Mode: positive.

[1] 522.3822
{86.0966 <84> [C5H12N+] | 95.0857 <19> [C7H11+] | 121.1016 <20> [C9H13+] | 126.0225 <19> | 132.1024 <100> [C6H14NO2+] | 147.1173 <22> [C11H15+] | 159.1171 <23> [C12H15+] | 319.2422 <21> | 337.2531 <38> | 468.3478 <41> [C30H46NO3+]}
Call: C30H52NO6+; most likely C30H51NO6 as [M+H]+. No structure assigned. Likely class: Steroids and steroid derivatives. (p = 0.94). Observed at 4.5 min.
Ranked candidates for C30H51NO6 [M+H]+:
CC(C)CC(NC(=O)CCC(C)C1CCC2C3C(O)C(O)C4CC(O)CCC4(C)C3CCC12C)C(=O)O (in silico) 20%
Ile/Leu-gMCA, CCC(C)C(NC(=O)CCC(C)C1CCC2C3C(O)C(O)C4CC(O)CCC4(C)C3CCC12C)C(=O)O (in silico) 3%
other 77%

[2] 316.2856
{57.0704 <4> | 60.0449 <100> [C2H6NO+] | 67.0547 <10> [C5H7+] | 81.0701 <5> [C6H9+] | 95.0857 <5> [C7H11+] | 250.2533 <5> [C17H32N+] | 253.1955 <5> | 271.2061 <3> | 280.2639 <25> [C18H34NO+] | 281.2670 <6>}
Call: C18H38NO3+; most likely C18H37NO3 as [M+H]+. No structure assigned. (p = 0.98). Observed at 4.5 min.

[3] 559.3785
{95.0857 <19> [C7H11+] | 126.0225 <42> [C2H8NO3S+] | 135.1175 <19> [C10H15+] | 147.1173 <17> [C11H15+] | 161.1327 <25> [C12H17+] | 201.1645 <25> [C15H21+] | 215.1796 <17> [C16H23+] | 381.3154 <18> [C27H41O+] | 506.3321 <100> [C29H48NO4S+] | 507.3350 <40>}
Call: C29H55N2O6S+; most likely C29H51NO6S as [M+NH4]+. No structure assigned. Likely class: Steroids and steroid derivatives. (p = 0.98). Observed at 4.5 min.
Ranked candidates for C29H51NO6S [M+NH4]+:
3alpha,7alpha-dihydroxy-5beta-cholestan-26-oyl taurine, CC(CCCC(C)C1CCC2C3C(O)CC4CC(O)CCC4(C)C3CCC12C)C(=O)NCCS(=O)(=O)O 43%
other 57%

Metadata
Species: Mus musculus
Acquired on: Q-Exactive
This injection: material: feces
Dataset: assorted dataset
Accession: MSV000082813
